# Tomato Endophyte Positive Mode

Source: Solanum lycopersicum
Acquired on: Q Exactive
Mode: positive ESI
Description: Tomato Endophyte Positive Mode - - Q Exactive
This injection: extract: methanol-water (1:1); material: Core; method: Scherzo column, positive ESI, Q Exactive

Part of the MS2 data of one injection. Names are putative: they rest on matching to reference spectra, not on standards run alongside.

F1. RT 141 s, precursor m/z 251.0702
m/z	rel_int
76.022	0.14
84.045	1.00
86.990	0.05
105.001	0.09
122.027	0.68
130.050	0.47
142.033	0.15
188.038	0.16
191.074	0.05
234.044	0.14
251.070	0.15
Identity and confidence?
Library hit: gamma-Glutamylcysteine; C8H14N2O5S; [M+H]+; NC(CCC(=O)NC(CS)C(=O)O)C(=O)O. Isomers are not excluded. Belongs to Organic acids and derivatives / Carboxylic acids and derivatives.
Assigned peaks: 251.070 precursor | 234.044 C8H12NO5S+ | 188.038 C7H10NO3S+ | 142.033 C6H8NOS+ | 130.050 C5H8NO3+ from *C(=O)CCC(N)C(=O)O | 122.027 C3H8NO2S+ | 105.001 C3H5O2S+ | 86.990 C3H3OS+ | 84.045 C4H6NO+ | 76.022 C2H6NS+

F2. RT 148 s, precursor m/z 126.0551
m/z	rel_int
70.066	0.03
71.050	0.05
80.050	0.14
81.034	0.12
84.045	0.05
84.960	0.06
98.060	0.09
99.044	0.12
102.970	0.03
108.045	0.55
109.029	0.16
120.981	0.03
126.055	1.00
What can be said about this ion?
The ion is C6H8NO2+. (p = 0.99).
Assigned peaks: 126.055 precursor | 109.029 C6H5O2+ | 108.045 C6H6NO+ | 99.044 C5H7O2+ | 98.060 C5H8NO+ | 84.045 C4H6NO+ | 81.034 C5H5O+ | 80.050 C5H6N+ | 71.050 C4H7O+ | 70.066 C4H8N+

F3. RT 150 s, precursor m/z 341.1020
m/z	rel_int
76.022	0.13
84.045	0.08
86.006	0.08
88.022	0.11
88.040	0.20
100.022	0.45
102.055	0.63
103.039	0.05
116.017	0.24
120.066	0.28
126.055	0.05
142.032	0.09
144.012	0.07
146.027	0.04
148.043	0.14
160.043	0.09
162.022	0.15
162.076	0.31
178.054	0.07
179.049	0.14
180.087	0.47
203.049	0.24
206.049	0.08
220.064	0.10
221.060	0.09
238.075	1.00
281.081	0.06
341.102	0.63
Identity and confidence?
Ion C11H21N2O8S+, likely [M+H]+ of C11H20N2O8S; structure open. Likely class: Carboxylic acids and derivatives. (p = 0.99).
Assigned peaks: 341.102 precursor | 281.081 C9H17N2O6S+ | 238.075 C8H16NO5S+ | 221.060 C7H13N2O4S+ | 220.064 C8H14NO4S+ | 206.049 C7H12NO4S+ | 203.049 C7H11N2O3S+ | 180.087 C6H14NO5+ | 179.049 C5H11N2O3S+ | 178.054 C6H12NO3S+ | 162.076 C6H12NO4+ | 162.022 C5H8NO3S+ | 160.043 C6H10NO2S+ | 148.043 C5H10NO2S+ | 146.027 C5H8NO2S+ | 144.012 C5H6NO2S+ | 142.032 C6H8NOS+ | 126.055 C6H8NO2+ | 120.066 C4H10NO3+ | 116.017 C4H6NOS+ | 103.039 C4H7O3+ | 102.055 C4H8NO2+ | 100.022 C4H6NS+ | 88.040 C3H6NO2+ | 88.022 C3H6NS+ | 86.006 C3H4NS+ | 84.045 C4H6NO+ | 76.022 C2H6NS+
Candidates for C11H20N2O8S [M+H]+, with the chance of each: O=C(O)CNC(=O)C(CS)NCC(=O)C(O)C(O)C(O)CO (in silico) 0.09 | O=C(O)CNC(=O)C1CSC(C(O)C(O)C(O)C(O)CO)N1 (in silico) 0.04 | something else 0.87

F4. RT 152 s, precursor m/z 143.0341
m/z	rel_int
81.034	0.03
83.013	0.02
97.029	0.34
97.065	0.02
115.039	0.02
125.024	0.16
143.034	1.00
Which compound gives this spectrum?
Ion C6H7O4+, likely [M+H]+ of C6H6O4; structure open. (p = 0.73).
Assigned peaks: 143.034 precursor | 125.024 C6H5O3+ | 115.039 C5H7O3+ | 97.029 C5H5O2+ | 83.013 C4H3O2+ | 81.034 C5H5O+

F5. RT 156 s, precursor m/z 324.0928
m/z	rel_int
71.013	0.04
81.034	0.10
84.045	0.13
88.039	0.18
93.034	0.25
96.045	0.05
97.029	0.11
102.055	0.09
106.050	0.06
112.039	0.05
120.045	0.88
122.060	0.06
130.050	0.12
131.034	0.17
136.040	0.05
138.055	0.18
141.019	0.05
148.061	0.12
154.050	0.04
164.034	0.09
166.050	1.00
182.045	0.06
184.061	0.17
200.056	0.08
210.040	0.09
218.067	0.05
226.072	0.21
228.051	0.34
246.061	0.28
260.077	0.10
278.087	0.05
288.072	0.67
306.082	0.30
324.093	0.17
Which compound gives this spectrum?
The ion is C11H18NO10+. (p = 0.98).
Assigned peaks: 324.093 precursor | 306.082 C11H16NO9+ | 288.072 C11H14NO8+ | 278.087 C10H16NO8+ | 260.077 C10H14NO7+ | 246.061 C9H12NO7+ | 228.051 C9H10NO6+ | 226.072 C10H12NO5+ | 218.067 C8H12NO6+ | 210.040 C9H8NO5+ | 200.056 C8H10NO5+ | 184.061 C8H10NO4+ | 182.045 C8H8NO4+ | 166.050 C8H8NO3+ | 164.034 C8H6NO3+ | 154.050 C7H8NO3+ | 148.061 C5H10NO4+ | 141.019 C6H5O4+ | 138.055 C7H8NO2+ | 136.040 C7H6NO2+ | 131.034 C5H7O4+ | 130.050 C5H8NO3+ | 122.060 C7H8NO+ | 120.045 C7H6NO+ | 112.039 C5H6NO2+ | 106.050 C3H8NO3+ | 102.055 C4H8NO2+ | 97.029 C5H5O2+ | 96.045 C5H6NO+ | 93.034 C6H5O+ | 88.039 C3H6NO2+ | 84.045 C4H6NO+ | 81.034 C5H5O+ | 71.013 C3H3O2+

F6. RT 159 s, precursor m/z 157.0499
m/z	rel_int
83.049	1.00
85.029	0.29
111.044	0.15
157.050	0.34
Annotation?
The ion is C7H9O4+. (p = 1.00).
Assigned peaks: 157.050 precursor | 111.044 C6H7O2+ | 85.029 C4H5O2+ | 83.049 C5H7O+

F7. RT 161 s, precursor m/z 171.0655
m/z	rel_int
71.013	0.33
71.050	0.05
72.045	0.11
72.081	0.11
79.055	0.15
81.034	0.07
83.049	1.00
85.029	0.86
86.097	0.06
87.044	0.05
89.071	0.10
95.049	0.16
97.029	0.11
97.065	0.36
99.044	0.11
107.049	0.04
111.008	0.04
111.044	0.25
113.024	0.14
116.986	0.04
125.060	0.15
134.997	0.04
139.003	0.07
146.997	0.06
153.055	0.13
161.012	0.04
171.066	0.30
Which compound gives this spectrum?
The ion is C8H11O4+. (p = 1.00).
Assigned peaks: 171.066 precursor | 153.055 C8H9O3+ | 125.060 C7H9O2+ | 113.024 C5H5O3+ | 111.044 C6H7O2+ | 111.008 C5H3O3+ | 107.049 C7H7O+ | 99.044 C5H7O2+ | 97.065 C6H9O+ | 97.029 C5H5O2+ | 95.049 C6H7O+ | 87.044 C4H7O2+ | 85.029 C4H5O2+ | 83.049 C5H7O+ | 81.034 C5H5O+ | 79.055 C6H7+ | 71.050 C4H7O+ | 71.013 C3H3O2+

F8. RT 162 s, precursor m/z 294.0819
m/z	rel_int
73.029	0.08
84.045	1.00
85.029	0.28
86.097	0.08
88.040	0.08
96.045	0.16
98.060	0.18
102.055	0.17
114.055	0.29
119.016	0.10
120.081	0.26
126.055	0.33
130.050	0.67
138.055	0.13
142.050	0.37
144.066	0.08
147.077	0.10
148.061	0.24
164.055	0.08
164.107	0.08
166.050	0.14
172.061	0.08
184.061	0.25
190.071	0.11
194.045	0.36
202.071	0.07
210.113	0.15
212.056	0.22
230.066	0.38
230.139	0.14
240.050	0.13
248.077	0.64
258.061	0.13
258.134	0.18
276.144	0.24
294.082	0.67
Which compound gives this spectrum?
Level 4: C10H15NO9 | [M+H]+.
Assigned peaks: 294.082 precursor | 258.061 C10H12NO7+ | 248.077 C9H14NO7+ | 240.050 C10H10NO6+ | 230.066 C9H12NO6+ | 212.056 C9H10NO5+ | 202.071 C8H12NO5+ | 194.045 C9H8NO4+ | 190.071 C7H12NO5+ | 184.061 C8H10NO4+ | 172.061 C7H10NO4+ | 166.050 C8H8NO3+ | 164.055 C5H10NO5+ | 148.061 C5H10NO4+ | 144.066 C6H10NO3+ | 142.050 C6H8NO3+ | 138.055 C7H8NO2+ | 130.050 C5H8NO3+ | 126.055 C6H8NO2+ | 120.081 C8H10N+ | 114.055 C5H8NO2+ | 102.055 C4H8NO2+ | 98.060 C5H8NO+ | 96.045 C5H6NO+ | 88.040 C3H6NO2+ | 86.097 C5H12N+ | 85.029 C4H5O2+ | 84.045 C4H6NO+ | 73.029 C3H5O2+

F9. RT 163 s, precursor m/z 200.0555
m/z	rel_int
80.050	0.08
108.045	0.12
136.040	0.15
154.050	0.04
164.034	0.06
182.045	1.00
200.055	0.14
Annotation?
Level 3: related to the [M+H]+ ion of 2,3,4-Trihydroxybenzoic acid, O=C(O)c1ccc(O)c(O)c1O, with +CH3N (+29.0265 Da). Likely C8H9NO5, observed as [M+H]+. The scaffold is a hypothesis.
Assigned peaks: 200.055 precursor | 182.045 C8H8NO4+ | 164.034 C8H6NO3+ | 154.050 C7H8NO3+ | 136.040 C7H6NO2+ | 108.045 C6H6NO+ | 80.050 C5H6N+

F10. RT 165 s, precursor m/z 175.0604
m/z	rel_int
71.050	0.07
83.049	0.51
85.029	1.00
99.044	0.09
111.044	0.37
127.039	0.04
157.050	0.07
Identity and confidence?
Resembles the [M+H-H2O]+ spectrum of Monomethyl glutaric acid (COC(=O)CCCC(=O)O, m/z 129.0546); the precursor differs by +CH2O2. That gives C7H11O5+. The link is tentative.
Assigned peaks: 157.050 C7H9O4+ | 127.039 C6H7O3+ | 111.044 C6H7O2+ | 99.044 C5H7O2+ | 85.029 C4H5O2+ | 83.049 C5H7O+ | 71.050 C4H7O+

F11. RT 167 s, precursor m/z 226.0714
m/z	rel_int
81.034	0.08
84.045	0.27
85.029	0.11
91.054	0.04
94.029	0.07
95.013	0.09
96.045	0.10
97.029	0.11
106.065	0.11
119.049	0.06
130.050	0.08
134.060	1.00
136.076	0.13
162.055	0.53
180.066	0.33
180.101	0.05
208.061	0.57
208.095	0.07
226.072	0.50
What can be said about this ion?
The ion is C10H12NO5+. Likely class: Carboxylic acids and derivatives. (p = 1.00).
Assigned peaks: 226.072 precursor | 208.061 C10H10NO4+ | 180.066 C9H10NO3+ | 162.055 C9H8NO2+ | 136.076 C8H10NO+ | 134.060 C8H8NO+ | 130.050 C5H8NO3+ | 119.049 C8H7O+ | 106.065 C7H8N+ | 97.029 C5H5O2+ | 96.045 C5H6NO+ | 95.013 C5H3O2+ | 94.029 C5H4NO+ | 91.054 C7H7+ | 85.029 C4H5O2+ | 84.045 C4H6NO+ | 81.034 C5H5O+

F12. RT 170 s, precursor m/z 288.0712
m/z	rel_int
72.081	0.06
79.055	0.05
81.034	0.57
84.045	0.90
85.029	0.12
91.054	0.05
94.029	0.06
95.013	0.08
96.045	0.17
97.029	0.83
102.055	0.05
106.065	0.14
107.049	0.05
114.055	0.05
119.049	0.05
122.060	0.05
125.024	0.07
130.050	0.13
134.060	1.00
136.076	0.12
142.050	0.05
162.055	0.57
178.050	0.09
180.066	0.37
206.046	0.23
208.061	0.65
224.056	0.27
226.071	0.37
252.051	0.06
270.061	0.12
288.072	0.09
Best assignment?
Formula only (level 4): ion C11H14NO8+; adduct uncertain.
Assigned peaks: 288.072 precursor | 270.061 C11H12NO7+ | 252.051 C11H10NO6+ | 226.071 C10H12NO5+ | 224.056 C10H10NO5+ | 208.061 C10H10NO4+ | 206.046 C10H8NO4+ | 180.066 C9H10NO3+ | 178.050 C9H8NO3+ | 162.055 C9H8NO2+ | 142.050 C6H8NO3+ | 136.076 C8H10NO+ | 134.060 C8H8NO+ | 130.050 C5H8NO3+ | 125.024 C6H5O3+ | 122.060 C7H8NO+ | 119.049 C8H7O+ | 114.055 C5H8NO2+ | 107.049 C7H7O+ | 106.065 C7H8N+ | 102.055 C4H8NO2+ | 97.029 C5H5O2+ | 96.045 C5H6NO+ | 95.013 C5H3O2+ | 94.029 C5H4NO+ | 91.054 C7H7+ | 85.029 C4H5O2+ | 84.045 C4H6NO+ | 81.034 C5H5O+ | 79.055 C6H7+ | 72.081 C4H10N+

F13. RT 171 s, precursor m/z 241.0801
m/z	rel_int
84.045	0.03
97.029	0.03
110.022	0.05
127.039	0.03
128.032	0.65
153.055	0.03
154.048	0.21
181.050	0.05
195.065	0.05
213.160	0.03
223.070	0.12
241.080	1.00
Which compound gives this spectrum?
Ion C8H14N2NaO5+, likely [M+Na]+ of C8H14N2O5; structure open. (p = 0.92).
Assigned peaks: 241.080 precursor | 223.070 C8H12N2NaO4+ | 154.048 C5H9NNaO3+ | 153.055 C8H9O3+ | 128.032 C3H7NNaO3+ | 127.039 C6H7O3+ | 110.022 C3H5NNaO2+ | 97.029 C5H5O2+ | 84.045 C4H6NO+

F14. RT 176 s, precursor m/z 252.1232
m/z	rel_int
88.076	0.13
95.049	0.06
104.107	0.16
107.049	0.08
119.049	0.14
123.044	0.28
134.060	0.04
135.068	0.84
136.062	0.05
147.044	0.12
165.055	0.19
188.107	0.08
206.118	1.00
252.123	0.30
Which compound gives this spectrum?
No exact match. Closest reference: a known compound, CC(CO)NC(Cc1ccc(O)cc1)C(=O)O ([M+H]+ 240.1230), shifted by +12.0000 (+C). Likely C13H17NO4, observed as [M+H]+. Treat the relationship as a lead only.
Assigned peaks: 252.123 precursor | 206.118 C12H16NO2+ | 188.107 C12H14NO+ | 165.055 C9H9O3+ | 147.044 C9H7O2+ | 135.068 C8H9NO+• | 123.044 C7H7O2+ | 119.049 C8H7O+ | 88.076 C4H10NO+

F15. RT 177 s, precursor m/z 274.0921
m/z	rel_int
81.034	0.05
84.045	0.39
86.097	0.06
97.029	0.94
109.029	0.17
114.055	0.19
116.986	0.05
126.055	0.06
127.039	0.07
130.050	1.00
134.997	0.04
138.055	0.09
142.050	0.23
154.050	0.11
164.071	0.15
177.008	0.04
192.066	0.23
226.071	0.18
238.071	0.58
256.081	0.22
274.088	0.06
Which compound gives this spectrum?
The ion is C11H16NO7+. Likely class: Carboxylic acids and derivatives. (p = 0.99).
Assigned peaks: 256.081 C11H14NO6+ | 238.071 C11H12NO5+ | 226.071 C10H12NO5+ | 192.066 C10H10NO3+ | 164.071 C9H10NO2+ | 154.050 C7H8NO3+ | 142.050 C6H8NO3+ | 138.055 C7H8NO2+ | 130.050 C5H8NO3+ | 127.039 C6H7O3+ | 126.055 C6H8NO2+ | 114.055 C5H8NO2+ | 109.029 C6H5O2+ | 97.029 C5H5O2+ | 86.097 C5H12N+ | 84.045 C4H6NO+ | 81.034 C5H5O+
Candidates for C11H17NO8 [M+H-H2O]+, with the chance of each: N-Fructosyl pyroglutamate, O=C(O)C1CCC(=O)N1CC1(O)OC(CO)C(O)C1O 0.12 | O=C(O)C1CCC(=O)N1CC1(O)OCC(O)C(O)C1O 0.07 | O=C(CN1C(=O)CCC1C(=O)O)C(O)C(O)C(O)CO 0.04 | something else 0.77

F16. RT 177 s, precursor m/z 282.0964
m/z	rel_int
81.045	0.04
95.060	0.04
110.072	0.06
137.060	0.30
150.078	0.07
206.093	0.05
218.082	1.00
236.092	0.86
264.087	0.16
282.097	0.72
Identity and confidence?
Ion C13H16NO6+, likely [M+H]+ of C13H15NO6; structure open. (p = 0.94).
Assigned peaks: 282.097 precursor | 264.087 C13H14NO5+ | 236.092 C12H14NO4+ | 218.082 C12H12NO3+ | 137.060 C8H9O2+
Candidates for C13H15NO6 [M+H]+, with the chance of each: O=C(O)CCC(=NCCc1ccc(O)c(O)c1)C(=O)O (in silico) 0.09 | O=C(O)C(Cc1ccc(O)c(O)c1)N1CC(O)CC1=O 0.08 | O=C(CCC(=O)C(=O)O)NCCc1ccc(O)c(O)c1 (in silico) 0.04 | C=CC1=C(C=CO)C(=O)N(C(CCC(=O)O)C(=O)O)C1 0.03 | something else 0.76

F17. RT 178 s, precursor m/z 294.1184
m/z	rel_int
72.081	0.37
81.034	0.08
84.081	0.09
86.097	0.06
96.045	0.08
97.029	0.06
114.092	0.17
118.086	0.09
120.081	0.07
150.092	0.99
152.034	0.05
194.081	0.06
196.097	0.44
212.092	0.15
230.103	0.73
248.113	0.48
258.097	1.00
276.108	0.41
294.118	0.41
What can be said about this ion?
Ion C11H20NO8+, likely [M+H]+ of C11H19NO8; structure open. Likely class: Carboxylic acids and derivatives. (p = 0.94).
Assigned peaks: 294.118 precursor | 276.108 C11H18NO7+ | 258.097 C11H16NO6+ | 248.113 C10H18NO6+ | 230.103 C10H16NO5+ | 212.092 C10H14NO4+ | 196.097 C10H14NO3+ | 194.081 C10H12NO3+ | 152.034 C7H6NO3+ | 150.092 C9H12NO+ | 120.081 C8H10N+ | 118.086 C5H12NO2+ | 114.092 C6H12NO+ | 97.029 C5H5O2+ | 96.045 C5H6NO+ | 86.097 C5H12N+ | 84.081 C5H10N+ | 81.034 C5H5O+ | 72.081 C4H10N+
Candidates for C11H19NO8 [M+H]+, with the chance of each: CC(C)C(NC(=O)C1OC(O)C(O)C(O)C1O)C(=O)O (in silico) 0.17 | CC(C)C(NC(=O)C(O)C(O)C(O)C(O)C=O)C(=O)O (in silico) 0.03 | something else 0.80

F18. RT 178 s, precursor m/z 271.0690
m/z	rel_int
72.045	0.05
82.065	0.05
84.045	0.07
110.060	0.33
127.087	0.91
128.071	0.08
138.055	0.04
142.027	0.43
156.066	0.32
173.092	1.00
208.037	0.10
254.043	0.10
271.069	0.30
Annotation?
The ion is C7H16N2O7P+. Likely class: Carboxylic acids and derivatives. (p = 1.00).
Assigned peaks: 271.069 precursor | 254.043 C7H13NO7P+ | 208.037 C6H11NO5P+ | 173.092 C7H13N2O3+ | 142.027 C2H9NO4P+ | 138.055 C7H8NO2+ | 128.071 C6H10NO2+ | 127.087 C6H11N2O+ | 110.060 C6H8NO+ | 84.045 C4H6NO+ | 82.065 C5H8N+ | 72.045 C3H6NO+
